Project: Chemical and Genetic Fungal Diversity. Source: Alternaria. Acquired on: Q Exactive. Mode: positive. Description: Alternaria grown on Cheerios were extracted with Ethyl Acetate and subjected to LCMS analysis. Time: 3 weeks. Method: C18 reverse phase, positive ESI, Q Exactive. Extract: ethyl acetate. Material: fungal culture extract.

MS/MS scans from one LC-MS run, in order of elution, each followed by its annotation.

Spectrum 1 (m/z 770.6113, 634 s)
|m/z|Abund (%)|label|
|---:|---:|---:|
|67.0542|10|C5H7+|
|81.0697|9|C6H9+|
|95.0852|8|C7H11+|
|184.0730|11|C9H12O4+•|
|250.2525|8|C17H32N+|
|262.2522|100|C18H32N+|
|263.2566|12||
|280.2629|8|C18H34NO+|
|572.5382|19|C38H70NO2+|
|590.5493|12|C38H72NO3+|
ID: Likely formula C44H83NO9 ([M+H]+, ion C44H84NO9+). Class: Sphingolipids. Estimated probability 0.99.

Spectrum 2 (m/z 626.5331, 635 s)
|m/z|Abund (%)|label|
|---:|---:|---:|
|57.0700|24|C4H9+|
|67.0542|24|C5H7+|
|71.0854|29|C5H11+|
|81.0697|40|C6H9+|
|95.0853|39|C7H11+|
|109.1010|28|C8H13+|
|279.2307|22|C18H31O2+|
|313.2728|100|C19H37O3+|
|353.2675|32|C21H37O4+|
|591.4961|48|C37H67O5+ loss of H2O + NH3|
ID: Likely formula C37H68O6 ([M+NH4]+, ion C37H72NO6+). Class: Glycerolipids. Estimated probability 0.99.

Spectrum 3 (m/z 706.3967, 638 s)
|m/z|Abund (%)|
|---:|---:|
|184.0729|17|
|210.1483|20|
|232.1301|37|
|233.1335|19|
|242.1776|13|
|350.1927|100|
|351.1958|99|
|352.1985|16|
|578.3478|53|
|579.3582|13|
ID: Unknown.

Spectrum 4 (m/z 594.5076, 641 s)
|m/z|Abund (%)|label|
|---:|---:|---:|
|67.0542|50|C5H7+|
|69.0698|38|C5H9+|
|81.0697|94|C6H9+|
|95.0853|100|C7H11+|
|109.1010|61|C8H13+|
|121.1009|40|C9H13+|
|123.1165|36|C9H15+|
|279.2313|50|C18H31O2+|
|541.4606|47|C36H61O3+ loss of 2 H2O + NH3|
|559.4703|47|C36H63O4+ loss of H2O + NH3|
ID: Best ion formula, uncertain: C36H68NO5+. Estimated probability 0.88.

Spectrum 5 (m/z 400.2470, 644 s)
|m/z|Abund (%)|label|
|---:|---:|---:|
|73.0283|34|C3H5O2+|
|84.0442|19|C4H6NO+|
|105.0696|23|C8H9+|
|145.1010|35|C11H13+|
|159.1163|21|C12H15+|
|196.0961|47|C10H14NO3+|
|200.0912|22|C9H14NO4+|
|201.1635|100|C15H21+|
|382.2329|24||
|400.2431|32|C24H34NO4+ (precursor)|
ID: Likely formula C24H33NO4 ([M+H]+, ion C24H34NO4+). Estimated probability 0.87.
Possible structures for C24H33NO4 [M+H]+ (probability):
- CC=CC=CC1C=CC2CC(C)CCC2C1(C)C(=O)C1C(=O)NC(C(C)O)C1=O 30%
- CC=CC=CC1C=CC2CC(C)CCC2C1(C)C(O)=C1C(=O)C(CO)N(C)C1=O 20%
- something else 50%
